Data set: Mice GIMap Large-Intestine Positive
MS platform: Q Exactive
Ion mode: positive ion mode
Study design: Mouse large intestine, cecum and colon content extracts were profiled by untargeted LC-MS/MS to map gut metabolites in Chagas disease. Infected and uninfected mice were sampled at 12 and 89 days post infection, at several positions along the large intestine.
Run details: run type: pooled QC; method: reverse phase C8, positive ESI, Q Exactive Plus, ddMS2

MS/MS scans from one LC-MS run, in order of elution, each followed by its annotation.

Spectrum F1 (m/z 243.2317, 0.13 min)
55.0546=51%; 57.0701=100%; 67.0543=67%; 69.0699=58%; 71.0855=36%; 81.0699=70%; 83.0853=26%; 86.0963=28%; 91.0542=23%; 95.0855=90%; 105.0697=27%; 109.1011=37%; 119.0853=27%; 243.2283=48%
Best formula C15H30O2 as [M+H]+; not identified further.
Peak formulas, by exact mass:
  109.1011 C8H13+
  95.0855 C7H11+
  83.0853 C6H11+
  81.0699 C6H9+
  71.0855 C5H11+
  69.0699 C5H9+
  67.0543 C5H7+
  57.0701 C4H9+
  55.0546 C4H7+

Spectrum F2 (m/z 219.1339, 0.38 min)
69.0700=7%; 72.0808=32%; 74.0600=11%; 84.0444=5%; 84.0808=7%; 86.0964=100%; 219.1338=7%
Level 3: related to the [M+H]+ ion of gamma-Glutamyl-2-aminobutyric acid, CCC(NC(=O)CCC(N)C(=O)O)C(=O)O, with +H2 -O (-13.9793 Da). Formula C9H18N2O4, [M+H]+. Suggests a carbonyl reduced to CH2. The formula is firmer than the structure.
Peak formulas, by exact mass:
  219.1338 precursor
  86.0964 C5H12N+
  84.0808 C5H10N+
  84.0444 C4H6NO+
  74.0600 C3H8NO+
  72.0808 C4H10N+
  69.0700 C5H9+

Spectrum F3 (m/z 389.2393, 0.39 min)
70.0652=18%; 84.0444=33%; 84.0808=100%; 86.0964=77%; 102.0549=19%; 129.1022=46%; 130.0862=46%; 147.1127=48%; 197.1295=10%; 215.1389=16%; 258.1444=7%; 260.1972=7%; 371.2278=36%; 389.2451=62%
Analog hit: glutaminylleucyllysine | CC(C)CC(NC(=O)C(N)CCC(N)=O)C(=O)NC(CCCCN)C(=O)O | [M+H]+ | delta +0.9840 | +O -HN. That gives C17H32N4O6 ([M+H]+). Reads as NH replaced by O (such as amide to acid). The formula is firmer than the structure.
Peak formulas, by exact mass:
  371.2278 C17H31N4O5+
  260.1972 C12H26N3O3+
  258.1444 C11H20N3O4+
  215.1389 C10H19N2O3+
  147.1127 C6H15N2O2+
  130.0862 C6H12NO2+
  129.1022 C6H13N2O+
  102.0549 C4H8NO2+
  86.0964 C5H12N+
  84.0808 C5H10N+
  84.0444 C4H6NO+
  70.0652 C4H8N+

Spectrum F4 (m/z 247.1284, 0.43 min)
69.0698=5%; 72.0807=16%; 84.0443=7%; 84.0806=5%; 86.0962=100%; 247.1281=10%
Ion C10H19N2O5+, likely [M+H]+ of C10H18N2O5; structure open. Likely class: Carboxylic acids and derivatives.
Candidates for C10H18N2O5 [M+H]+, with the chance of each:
  Ile-Asp, CCC(C)C(N)C(=O)NC(CC(=O)O)C(=O)O: 0.14
  Leu-Asp, CC(C)CC(N)C(=O)NC(CC(=O)O)C(=O)O: 0.12
  Asp-Ile, CCC(C)C(NC(=O)C(N)CC(=O)O)C(=O)O: 0.03
  other: 0.71
Peak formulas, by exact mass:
  247.1281 precursor
  86.0962 C5H12N+
  84.0806 C5H10N+
  84.0443 C4H6NO+
  72.0807 C4H10N+
  69.0698 C5H9+

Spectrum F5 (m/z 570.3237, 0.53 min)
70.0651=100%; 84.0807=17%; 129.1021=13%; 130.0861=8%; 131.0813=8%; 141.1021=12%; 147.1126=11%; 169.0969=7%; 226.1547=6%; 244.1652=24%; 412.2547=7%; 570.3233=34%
Ion C25H44N7O8+, likely [M+H]+ of C25H43N7O8; structure open. Likely class: Polypeptides.
Candidates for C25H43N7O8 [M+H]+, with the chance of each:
  CC(NC(=O)C(N)CO)C(=O)N1CCCC1C(=O)NC(C)C(=O)N1CCCC1C(=O)NC(CCCCN)C(=O)O (in silico): 0.17
  other: 0.83
Peak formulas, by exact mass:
  570.3233 precursor
  412.2547 C19H34N5O5+
  244.1652 C11H22N3O3+
  226.1547 C11H20N3O2+
  169.0969 C8H13N2O2+
  147.1126 C6H15N2O2+
  141.1021 C7H13N2O+
  131.0813 C5H11N2O2+
  130.0861 C6H12NO2+
  129.1021 C6H13N2O+
  84.0807 C5H10N+
  70.0651 C4H8N+

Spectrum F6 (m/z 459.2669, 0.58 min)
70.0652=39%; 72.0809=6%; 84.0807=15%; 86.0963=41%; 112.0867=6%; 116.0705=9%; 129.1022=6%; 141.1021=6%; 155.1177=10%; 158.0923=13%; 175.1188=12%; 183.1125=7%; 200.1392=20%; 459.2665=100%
Ion C18H35N8O6+, likely [M+H]+ of C18H34N8O6; structure open. Likely class: Polypeptides.
Candidates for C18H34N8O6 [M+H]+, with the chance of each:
  CC(C)CC(NC(=O)C(N)CC(N)=O)C(=O)NCC(=O)NC(CCCNC(=N)N)C(=O)O (in silico): 0.12
  other: 0.88
Peak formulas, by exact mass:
  459.2665 precursor
  200.1392 C9H18N3O2+
  183.1125 C9H15N2O2+
  175.1188 C6H15N4O2+
  158.0923 C6H12N3O2+
  155.1177 C8H15N2O+
  141.1021 C7H13N2O+
  129.1022 C6H13N2O+
  116.0705 C5H10NO2+
  112.0867 C5H10N3+
  86.0963 C5H12N+
  84.0807 C5H10N+
  72.0809 C4H10N+
  70.0652 C4H8N+

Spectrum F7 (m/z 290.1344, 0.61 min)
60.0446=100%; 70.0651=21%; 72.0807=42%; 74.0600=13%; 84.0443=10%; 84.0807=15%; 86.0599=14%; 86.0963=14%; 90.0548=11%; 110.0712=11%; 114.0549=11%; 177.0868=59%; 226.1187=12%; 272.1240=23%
Ion C11H20N3O6+, likely [M+H]+ of C11H19N3O6; structure open. Likely class: Polypeptides.
Candidates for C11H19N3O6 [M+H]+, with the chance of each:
  CC(=O)NC(C)C(=O)NC(CO)C(=O)NC(C)C(=O)O (in silico): 0.22
  other: 0.78
Peak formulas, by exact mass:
  272.1240 C11H18N3O5+
  226.1187 C10H16N3O3+
  177.0868 C6H13N2O4+
  114.0549 C5H8NO2+
  110.0712 C5H8N3+
  90.0548 C3H8NO2+
  86.0963 C5H12N+
  86.0599 C4H8NO+
  84.0807 C5H10N+
  84.0443 C4H6NO+
  74.0600 C3H8NO+
  72.0807 C4H10N+
  70.0651 C4H8N+
  60.0446 C2H6NO+

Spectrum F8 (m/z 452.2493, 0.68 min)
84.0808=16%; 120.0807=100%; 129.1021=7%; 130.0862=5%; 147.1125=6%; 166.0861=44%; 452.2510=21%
The ion is C21H34N5O6+. Likely class: Polypeptides.
Peak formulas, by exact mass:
  452.2510 precursor
  166.0861 C9H12NO2+
  147.1125 C6H15N2O2+
  130.0862 C6H12NO2+
  129.1021 C6H13N2O+
  120.0807 C8H10N+
  84.0808 C5H10N+

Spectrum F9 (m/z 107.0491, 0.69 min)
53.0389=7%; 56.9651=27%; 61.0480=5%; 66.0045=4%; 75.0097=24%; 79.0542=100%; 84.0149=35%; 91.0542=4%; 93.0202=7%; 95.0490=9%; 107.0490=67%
The ion is C7H7O+.
Peak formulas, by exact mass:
  79.0542 C6H7+
  53.0389 C4H5+

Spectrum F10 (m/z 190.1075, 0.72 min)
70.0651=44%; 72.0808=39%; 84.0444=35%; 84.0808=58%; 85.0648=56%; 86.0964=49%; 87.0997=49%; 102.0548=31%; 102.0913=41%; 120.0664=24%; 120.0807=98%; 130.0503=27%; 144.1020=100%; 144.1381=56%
The ion is C8H16NO4+. Likely class: Carboxylic acids and derivatives.
Peak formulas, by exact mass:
  144.1020 C7H14NO2+
  130.0503 C5H8NO3+
  120.0664 C4H10NO3+
  102.0913 C5H12NO+
  102.0548 C4H8NO2+
  86.0964 C5H12N+
  85.0648 C5H9O+
  84.0808 C5H10N+
  84.0444 C4H6NO+
  72.0808 C4H10N+
  70.0651 C4H8N+

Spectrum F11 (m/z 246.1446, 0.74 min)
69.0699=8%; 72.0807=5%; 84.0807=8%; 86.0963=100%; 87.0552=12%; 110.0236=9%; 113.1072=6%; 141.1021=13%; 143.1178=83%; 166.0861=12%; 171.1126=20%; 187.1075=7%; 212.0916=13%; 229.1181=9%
Ion C10H20N3O4+, likely [M+H]+ of C10H19N3O4; structure open. Likely class: Carboxylic acids and derivatives.
Peak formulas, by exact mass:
  229.1181 C10H17N2O4+
  187.1075 C8H15N2O3+
  171.1126 C8H15N2O2+
  166.0861 C9H12NO2+
  143.1178 C7H15N2O+
  141.1021 C7H13N2O+
  113.1072 C6H13N2+
  110.0236 C5H4NO2+
  87.0552 C3H7N2O+
  86.0963 C5H12N+
  84.0807 C5H10N+
  72.0807 C4H10N+
  69.0699 C5H9+

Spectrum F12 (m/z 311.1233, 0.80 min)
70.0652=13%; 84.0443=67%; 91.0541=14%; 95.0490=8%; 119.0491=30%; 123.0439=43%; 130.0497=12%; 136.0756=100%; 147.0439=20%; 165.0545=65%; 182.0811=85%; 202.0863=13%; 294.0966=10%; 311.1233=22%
Putatively Glutamyltyrosine (C14H18N2O6, [M+H]+): NC(CCC(=O)NC(Cc1ccc(O)cc1)C(=O)O)C(=O)O. Class: Carboxylic acids and derivatives.
Peak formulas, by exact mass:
  311.1233 precursor
  294.0966 C14H16NO6+
  202.0863 C12H12NO2+
  182.0811 C9H12NO3+
  165.0545 C9H9O3+
  147.0439 C9H7O2+
  136.0756 C8H10NO+ tyrosine immonium
  130.0497 C5H8NO3+
  123.0439 C7H7O2+
  119.0491 C8H7O+
  95.0490 C6H7O+
  91.0541 C7H7+ benzyl/tropylium
  84.0443 C4H6NO+

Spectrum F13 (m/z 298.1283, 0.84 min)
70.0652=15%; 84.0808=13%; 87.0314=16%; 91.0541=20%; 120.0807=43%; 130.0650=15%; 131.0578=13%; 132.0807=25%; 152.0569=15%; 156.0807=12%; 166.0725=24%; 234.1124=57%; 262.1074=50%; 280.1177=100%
Ion C14H20NO6+, likely [M+H]+ of C14H19NO6; structure open. Likely class: Carboxylic acids and derivatives.
Candidates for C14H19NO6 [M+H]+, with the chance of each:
  O=C(O)C(Cc1ccccc1)NCC1(O)OCC(O)C1O: 0.24
  O=C(O)C(Cc1ccccc1)NCC(=O)C(O)C(O)CO: 0.19
  other: 0.57
Peak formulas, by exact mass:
  280.1177 C14H18NO5+
  262.1074 C14H16NO4+
  234.1124 C13H16NO3+
  156.0807 C11H10N+
  132.0807 C9H10N+
  130.0650 C9H8N+
  120.0807 C8H10N+
  91.0541 C7H7+
  84.0808 C5H10N+
  70.0652 C4H8N+

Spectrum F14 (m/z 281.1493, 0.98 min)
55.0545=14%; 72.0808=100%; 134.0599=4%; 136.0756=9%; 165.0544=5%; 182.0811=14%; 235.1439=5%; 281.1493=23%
[M+H]+, C14H20N2O4, CC(C)C(N)C(=O)NC(Cc1ccc(O)cc1)C(=O)O, Val-Tyr [level 2] Isomers are not excluded. (Organic acids and derivatives / Carboxylic acids and derivatives).
Peak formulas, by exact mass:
  281.1493 precursor
  235.1439 C13H19N2O2+
  182.0811 C9H12NO3+
  165.0544 C9H9O3+
  136.0756 C8H10NO+ tyrosine immonium
  72.0808 C4H10N+ valine immonium
  55.0545 C4H7+

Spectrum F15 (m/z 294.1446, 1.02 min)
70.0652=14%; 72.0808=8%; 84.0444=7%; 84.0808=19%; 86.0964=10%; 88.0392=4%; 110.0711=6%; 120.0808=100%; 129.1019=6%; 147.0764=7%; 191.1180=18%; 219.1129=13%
Ion C14H20N3O4+, likely [M+H]+ of C14H19N3O4; structure open. Likely class: Polypeptides.
Candidates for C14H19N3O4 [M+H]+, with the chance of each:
  Phe-Ala-Gly, CC(NC(=O)C(N)Cc1ccccc1)C(=O)NCC(=O)O: 0.58
  other: 0.42
Peak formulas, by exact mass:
  219.1129 C12H15N2O2+
  191.1180 C11H15N2O+
  147.0764 C5H11N2O3+
  129.1019 C6H13N2O+
  120.0808 C8H10N+
  110.0711 C5H8N3+
  88.0392 C3H6NO2+
  86.0964 C5H12N+
  84.0808 C5H10N+
  84.0444 C4H6NO+
  72.0808 C4H10N+
  70.0652 C4H8N+

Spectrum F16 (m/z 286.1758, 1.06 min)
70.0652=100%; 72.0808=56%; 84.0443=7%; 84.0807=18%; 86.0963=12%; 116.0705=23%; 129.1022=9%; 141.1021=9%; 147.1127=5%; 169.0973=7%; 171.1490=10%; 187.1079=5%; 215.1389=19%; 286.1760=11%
Ion C13H24N3O4+, likely [M+H]+ of C13H23N3O4; structure open. Likely class: Carboxylic acids and derivatives.
Candidates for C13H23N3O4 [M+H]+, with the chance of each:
  Ala-Val-Pro, CC(N)C(=O)NC(C(=O)N1CCCC1C(=O)O)C(C)C: 0.30
  other: 0.70
Peak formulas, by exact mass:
  286.1760 precursor
  215.1389 C10H19N2O3+
  187.1079 C8H15N2O3+
  171.1490 C9H19N2O+
  169.0973 C8H13N2O2+
  147.1127 C6H15N2O2+
  141.1021 C7H13N2O+
  129.1022 C6H13N2O+
  116.0705 C5H10NO2+
  86.0963 C5H12N+
  84.0807 C5H10N+
  84.0443 C4H6NO+
  72.0808 C4H10N+
  70.0652 C4H8N+

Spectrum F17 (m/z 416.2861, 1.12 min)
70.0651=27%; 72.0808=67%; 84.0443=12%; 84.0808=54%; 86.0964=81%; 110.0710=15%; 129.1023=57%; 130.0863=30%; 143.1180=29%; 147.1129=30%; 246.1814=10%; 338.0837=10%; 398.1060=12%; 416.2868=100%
Ion C19H38N5O5+, likely [M+H]+ of C19H37N5O5; structure open. Likely class: Polypeptides.
Peak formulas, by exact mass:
  416.2868 precursor
  246.1814 C11H24N3O3+
  147.1129 C6H15N2O2+
  143.1180 C7H15N2O+
  130.0863 C6H12NO2+
  129.1023 C6H13N2O+
  110.0710 C5H8N3+
  86.0964 C5H12N+
  84.0808 C5H10N+
  84.0443 C4H6NO+
  72.0808 C4H10N+
  70.0651 C4H8N+

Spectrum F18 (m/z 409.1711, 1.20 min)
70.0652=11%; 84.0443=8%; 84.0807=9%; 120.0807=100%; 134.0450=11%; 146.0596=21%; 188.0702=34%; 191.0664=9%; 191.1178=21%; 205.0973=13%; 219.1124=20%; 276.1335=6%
Ion C18H25N4O7+, likely [M+H]+ of C18H24N4O7; structure open. Likely class: Polypeptides.
Candidates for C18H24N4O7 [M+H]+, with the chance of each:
  CC(NC(=O)C(N)Cc1ccccc1)C(=O)NCC(=O)NC(CC(=O)O)C(=O)O (in silico): 0.22
  other: 0.78
Peak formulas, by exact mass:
  276.1335 C14H18N3O3+
  219.1124 C12H15N2O2+
  205.0973 C11H13N2O2+
  191.1178 C11H15N2O+
  191.0664 C6H11N2O5+
  188.0702 C11H10NO2+
  146.0596 C9H8NO+
  134.0450 C4H8NO4+
  120.0807 C8H10N+
  84.0807 C5H10N+
  84.0443 C4H6NO+
  70.0652 C4H8N+

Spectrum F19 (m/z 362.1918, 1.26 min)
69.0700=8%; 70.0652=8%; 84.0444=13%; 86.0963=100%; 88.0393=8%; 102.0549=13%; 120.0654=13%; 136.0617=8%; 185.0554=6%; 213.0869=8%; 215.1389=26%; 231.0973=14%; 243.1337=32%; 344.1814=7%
Ion C15H28N3O7+, likely [M+H]+ of C15H27N3O7; structure open. Likely class: Polypeptides.
Candidates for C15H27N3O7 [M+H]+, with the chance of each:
  Ile-Glu-Thr, CCC(C)C(N)C(=O)NC(CCC(=O)O)C(=O)NC(C(=O)O)C(C)O: 0.23
  Leu-Glu-Thr, CC(C)CC(N)C(=O)NC(CCC(=O)O)C(=O)NC(C(=O)O)C(C)O: 0.05
  other: 0.72
Peak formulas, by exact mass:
  344.1814 C15H26N3O6+
  243.1337 C11H19N2O4+
  231.0973 C9H15N2O5+
  215.1389 C10H19N2O3+
  213.0869 C9H13N2O4+
  185.0554 C7H9N2O4+
  120.0654 C4H10NO3+
  102.0549 C4H8NO2+
  88.0393 C3H6NO2+
  86.0963 C5H12N+
  84.0444 C4H6NO+
  70.0652 C4H8N+
  69.0700 C5H9+

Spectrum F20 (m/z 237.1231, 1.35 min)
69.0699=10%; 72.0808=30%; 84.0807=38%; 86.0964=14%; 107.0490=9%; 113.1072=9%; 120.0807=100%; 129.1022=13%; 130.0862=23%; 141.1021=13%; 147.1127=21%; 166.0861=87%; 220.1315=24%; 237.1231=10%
Ion C12H17N2O3+, likely [M+H]+ of C12H16N2O3; structure open. Likely class: Carboxylic acids and derivatives.
Candidates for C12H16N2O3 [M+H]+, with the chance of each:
  Ala-phe, CC(N)C(=O)NC(Cc1ccccc1)C(=O)O: 0.26
  beta-Ala-Phe, NCCC(=O)NC(Cc1ccccc1)C(=O)O: 0.05
  2-[[2-(methylamino)acetyl]amino]-3-phenylpropanoic acid, CNCC(=O)NC(Cc1ccccc1)C(=O)O (in silico): 0.03
  other: 0.66
Peak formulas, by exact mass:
  237.1231 precursor
  166.0861 C9H12NO2+
  141.1021 C7H13N2O+
  130.0862 C6H12NO2+
  129.1022 C6H13N2O+
  120.0807 C8H10N+
  113.1072 C6H13N2+
  107.0490 C7H7O+
  86.0964 C5H12N+
  84.0807 C5H10N+
  72.0808 C4H10N+
  69.0699 C5H9+

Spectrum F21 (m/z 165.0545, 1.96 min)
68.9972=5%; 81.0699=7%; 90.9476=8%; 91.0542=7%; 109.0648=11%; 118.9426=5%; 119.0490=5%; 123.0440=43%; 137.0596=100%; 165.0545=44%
The ion is C9H9O3+.
Peak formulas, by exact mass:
  165.0545 precursor
  137.0596 C8H9O2+
  123.0440 C7H7O2+
  119.0490 C8H7O+
  109.0648 C7H9O+
  91.0542 C7H7+
  81.0699 C6H9+
  68.9972 C3HO2+

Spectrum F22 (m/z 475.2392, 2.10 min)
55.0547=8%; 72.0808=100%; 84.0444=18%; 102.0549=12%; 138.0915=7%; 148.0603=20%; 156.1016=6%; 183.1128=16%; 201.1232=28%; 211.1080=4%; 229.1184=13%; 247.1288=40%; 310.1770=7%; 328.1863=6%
Ion C20H35N4O9+, likely [M+H]+ of C20H34N4O9; structure open. Likely class: Polypeptides.
Candidates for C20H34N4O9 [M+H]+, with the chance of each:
  CC(C)C(NC(=O)C(N)CCC(=O)O)C(=O)NC(C(=O)NC(CCC(=O)O)C(=O)O)C(C)C (in silico): 0.20
  other: 0.80
Peak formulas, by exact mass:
  328.1863 C15H26N3O5+
  247.1288 C10H19N2O5+
  229.1184 C10H17N2O4+
  211.1080 C10H15N2O3+
  201.1232 C9H17N2O3+
  183.1128 C9H15N2O2+
  156.1016 C8H14NO2+
  148.0603 C5H10NO4+
  138.0915 C8H12NO+
  102.0549 C4H8NO2+
  84.0444 C4H6NO+
  72.0808 C4H10N+
  55.0547 C4H7+

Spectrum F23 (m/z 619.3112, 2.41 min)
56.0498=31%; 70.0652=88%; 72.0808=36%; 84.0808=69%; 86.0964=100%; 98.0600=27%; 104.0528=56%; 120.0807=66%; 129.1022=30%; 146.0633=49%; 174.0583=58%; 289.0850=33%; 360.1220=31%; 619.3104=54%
Ion C26H47N6O9S+, likely [M+H]+ of C26H46N6O9S; structure open. Likely class: Polypeptides.
Candidates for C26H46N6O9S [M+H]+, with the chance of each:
  CCC(C)C(NC(=O)C(C)NC(=O)C(CC(=O)O)NC(=O)C(CCSC)NC(C)=O)C(=O)NC(CCCCN)C(=O)O (in silico): 0.15
  other: 0.85
Peak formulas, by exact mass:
  619.3104 precursor
  360.1220 C14H22N3O6S+
  174.0583 C7H12NO2S+
  146.0633 C6H12NOS+
  129.1022 C6H13N2O+
  120.0807 C8H10N+
  104.0528 C4H10NS+
  98.0600 C5H8NO+
  86.0964 C5H12N+
  84.0808 C5H10N+
  72.0808 C4H10N+
  70.0652 C4H8N+
  56.0498 C3H6N+

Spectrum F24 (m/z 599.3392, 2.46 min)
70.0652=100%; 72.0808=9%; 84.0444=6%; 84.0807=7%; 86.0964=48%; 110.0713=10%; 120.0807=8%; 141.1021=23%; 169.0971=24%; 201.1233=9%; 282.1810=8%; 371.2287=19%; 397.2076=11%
Ion C27H47N6O9+, likely [M+H]+ of C27H46N6O9; structure open. Likely class: Polypeptides.
Peak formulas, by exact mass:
  397.2076 C18H29N4O6+
  371.2287 C17H31N4O5+
  282.1810 C14H24N3O3+
  201.1233 C9H17N2O3+
  169.0971 C8H13N2O2+
  141.1021 C7H13N2O+
  120.0807 C8H10N+
  110.0713 C5H8N3+
  86.0964 C5H12N+
  84.0807 C5H10N+
  84.0444 C4H6NO+
  72.0808 C4H10N+
  70.0652 C4H8N+

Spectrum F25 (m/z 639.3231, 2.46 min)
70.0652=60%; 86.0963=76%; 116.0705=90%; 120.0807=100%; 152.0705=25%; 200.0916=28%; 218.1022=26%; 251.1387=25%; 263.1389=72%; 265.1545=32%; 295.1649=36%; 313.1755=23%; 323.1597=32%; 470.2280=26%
Ion C30H47N4O11+, likely [M+H]+ of C30H46N4O11; structure open. Likely class: Carboxylic acids and derivatives.
Candidates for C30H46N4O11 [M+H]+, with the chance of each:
  CCC(C)C(NC(=O)C(NCC(=O)C(O)C(O)C(O)CO)C(C)O)C(=O)NC(Cc1ccccc1)C(=O)N1CCCC1C(=O)O (in silico): 0.22
  other: 0.78
Peak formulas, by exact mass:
  470.2280 C27H34O7+•
  323.1597 C16H23N2O5+
  313.1755 C15H25N2O5+
  295.1649 C15H23N2O4+
  265.1545 C14H21N2O3+
  263.1389 C14H19N2O3+
  251.1387 C13H19N2O3+
  218.1022 C9H16NO5+
  200.0916 C9H14NO4+
  152.0705 C8H10NO2+
  120.0807 C8H10N+
  116.0705 C5H10NO2+
  86.0963 C5H12N+
  70.0652 C4H8N+

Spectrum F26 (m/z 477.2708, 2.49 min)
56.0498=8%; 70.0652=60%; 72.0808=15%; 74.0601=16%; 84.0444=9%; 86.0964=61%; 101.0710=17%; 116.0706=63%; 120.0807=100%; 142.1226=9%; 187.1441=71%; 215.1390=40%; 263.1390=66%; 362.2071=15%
Ion C24H37N4O6+, likely [M+H]+ of C24H36N4O6; structure open. Likely class: Polypeptides.
Candidates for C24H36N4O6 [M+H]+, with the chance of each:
  CCC(C)C(NC(=O)C(N)C(C)O)C(=O)NC(Cc1ccccc1)C(=O)N1CCCC1C(=O)O (in silico): 0.19
  CC(C)CC(NC(=O)C(N)C(C)O)C(=O)NC(Cc1ccccc1)C(=O)N1CCCC1C(=O)O (in silico): 0.03
  other: 0.78
Peak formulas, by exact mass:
  362.2071 C19H28N3O4+
  263.1390 C14H19N2O3+
  215.1390 C10H19N2O3+
  187.1441 C9H19N2O2+
  142.1226 C8H16NO+
  120.0807 C8H10N+
  116.0706 C5H10NO2+
  101.0710 C4H9N2O+
  86.0964 C5H12N+
  84.0444 C4H6NO+
  74.0601 C3H8NO+
  72.0808 C4H10N+
  70.0652 C4H8N+
  56.0498 C3H6N+

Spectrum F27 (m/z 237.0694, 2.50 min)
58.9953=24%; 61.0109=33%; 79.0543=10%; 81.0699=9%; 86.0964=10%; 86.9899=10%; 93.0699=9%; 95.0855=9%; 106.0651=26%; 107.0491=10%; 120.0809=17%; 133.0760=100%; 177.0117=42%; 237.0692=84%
The ion is C11H13N2O2S+.
Peak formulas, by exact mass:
  237.0692 precursor
  177.0117 C8H5N2OS+
  133.0760 C8H9N2+
  120.0809 C8H10N+
  107.0491 C7H7O+
  106.0651 C7H8N+
  95.0855 C7H11+
  93.0699 C7H9+
  86.9899 C3H3OS+
  81.0699 C6H9+
  79.0543 C6H7+
  61.0109 C2H5S+
  58.9953 C2H3S+

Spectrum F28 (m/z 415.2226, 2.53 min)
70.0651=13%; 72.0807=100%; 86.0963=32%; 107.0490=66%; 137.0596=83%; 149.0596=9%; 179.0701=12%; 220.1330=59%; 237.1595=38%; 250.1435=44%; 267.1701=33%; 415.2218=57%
Ion C23H31N2O5+, likely [M+H]+ of C23H30N2O5; structure open. Likely class: Phenols.
Candidates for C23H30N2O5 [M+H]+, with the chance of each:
  COc1cc(CCC(=O)NCCCCNC(=O)CCc2ccc(O)cc2)ccc1O (in silico): 0.21
  other: 0.79
Peak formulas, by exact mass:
  415.2218 precursor
  267.1701 C14H23N2O3+
  250.1435 C14H20NO3+
  237.1595 C13H21N2O2+
  220.1330 C13H18NO2+
  179.0701 C10H11O3+
  149.0596 C9H9O2+
  137.0596 C8H9O2+
  107.0490 C7H7O+
  86.0963 C5H12N+
  72.0807 C4H10N+
  70.0651 C4H8N+

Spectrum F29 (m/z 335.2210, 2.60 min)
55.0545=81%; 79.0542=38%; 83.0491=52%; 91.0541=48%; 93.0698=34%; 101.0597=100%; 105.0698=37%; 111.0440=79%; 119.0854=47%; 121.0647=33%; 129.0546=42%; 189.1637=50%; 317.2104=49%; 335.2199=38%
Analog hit: a known compound | CCC=CCC(O)C=CC1C(O)CC2OC(=CCCCC(=O)O)CC21 | [M+H]+ | delta -15.9949 | -O. Likely C20H30O4, observed as [M+H]+. The link is tentative.
Peak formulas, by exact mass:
  335.2199 precursor
  317.2104 C20H29O3+
  129.0546 C6H9O3+
  121.0647 C8H9O+
  119.0854 C9H11+
  111.0440 C6H7O2+
  105.0698 C8H9+
  101.0597 C5H9O2+
  93.0698 C7H9+
  91.0541 C7H7+
  83.0491 C5H7O+
  79.0542 C6H7+
  55.0545 C4H7+

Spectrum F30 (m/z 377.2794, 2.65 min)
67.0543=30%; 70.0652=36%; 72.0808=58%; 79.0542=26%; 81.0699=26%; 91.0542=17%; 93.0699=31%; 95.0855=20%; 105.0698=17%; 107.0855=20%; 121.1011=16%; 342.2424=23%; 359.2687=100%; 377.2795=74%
The ion is C22H37N2O3+.
Peak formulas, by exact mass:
  377.2795 precursor
  359.2687 C22H35N2O2+
  342.2424 C22H32NO2+
  121.1011 C9H13+
  107.0855 C8H11+
  105.0698 C8H9+
  95.0855 C7H11+
  93.0699 C7H9+
  91.0542 C7H7+
  81.0699 C6H9+
  79.0542 C6H7+
  72.0808 C4H10N+
  70.0652 C4H8N+
  67.0543 C5H7+

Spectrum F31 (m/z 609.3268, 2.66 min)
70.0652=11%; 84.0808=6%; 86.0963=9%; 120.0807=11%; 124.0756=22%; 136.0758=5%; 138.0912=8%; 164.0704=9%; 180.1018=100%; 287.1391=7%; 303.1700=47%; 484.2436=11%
Ion C33H45N4O7+, likely [M+H]+ of C33H44N4O7; structure open. Likely class: Tetrapyrroles and derivatives.
Candidates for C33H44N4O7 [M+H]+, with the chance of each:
  CCC1=C(C)C(Cc2[nH]c(Cc3[nH]c(CC4NC(=O)C(C)=C4CCO)c(C)c3CCC(=O)O)c(CCC(=O)O)c2C)NC1=O: 0.30
  CC=C1C(=O)NC(Cc2[nH]c(Cc3[nH]c(=CC4NC(=O)C(C)C4CC)c(=CO)c3CCC(=O)O)c(CCC(=O)O)c2C)C1C: 0.05
  other: 0.65
Peak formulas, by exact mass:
  484.2436 C26H34N3O6+
  303.1700 C17H23N2O3+
  287.1391 C16H19N2O3+
  180.1018 C10H14NO2+
  164.0704 C9H10NO2+
  138.0912 C8H12NO+
  136.0758 C8H10NO+
  124.0756 C7H10NO+
  120.0807 C8H10N+
  86.0963 C5H12N+
  84.0808 C5H10N+
  70.0652 C4H8N+

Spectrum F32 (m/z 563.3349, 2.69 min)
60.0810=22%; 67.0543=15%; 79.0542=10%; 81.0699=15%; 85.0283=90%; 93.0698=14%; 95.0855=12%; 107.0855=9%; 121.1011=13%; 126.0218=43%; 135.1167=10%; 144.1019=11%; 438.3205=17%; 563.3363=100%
Ion C27H51N2O8S+, likely [M+H]+ of C27H50N2O8S; structure open.
Candidates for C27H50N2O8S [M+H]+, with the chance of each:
  C[N+](C)(C)CC(CC(=O)[O-])OC(=O)CCCCCCCC=CCCCCCCCC(=O)NCCS(=O)(=O)O (in silico): 0.19
  other: 0.81
Peak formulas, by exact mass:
  563.3363 precursor
  438.3205 C25H44NO5+
  144.1019 C7H14NO2+
  135.1167 C10H15+
  126.0218 C2H8NO3S+
  121.1011 C9H13+
  107.0855 C8H11+
  95.0855 C7H11+
  93.0698 C7H9+
  85.0283 C4H5O2+
  81.0699 C6H9+
  79.0542 C6H7+
  67.0543 C5H7+
  60.0810 C3H10N+

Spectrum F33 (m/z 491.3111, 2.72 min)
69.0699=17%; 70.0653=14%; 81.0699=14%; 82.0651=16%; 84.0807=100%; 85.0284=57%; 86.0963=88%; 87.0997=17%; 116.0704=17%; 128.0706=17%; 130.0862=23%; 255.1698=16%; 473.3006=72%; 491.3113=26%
The ion is C27H43N2O6+.
Peak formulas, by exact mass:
  491.3113 precursor
  473.3006 C27H41N2O5+
  255.1698 C13H23N2O3+
  130.0862 C6H12NO2+
  128.0706 C6H10NO2+
  116.0704 C5H10NO2+
  86.0963 C5H12N+
  85.0284 C4H5O2+
  84.0807 C5H10N+
  82.0651 C5H8N+
  81.0699 C6H9+
  70.0653 C4H8N+
  69.0699 C5H9+
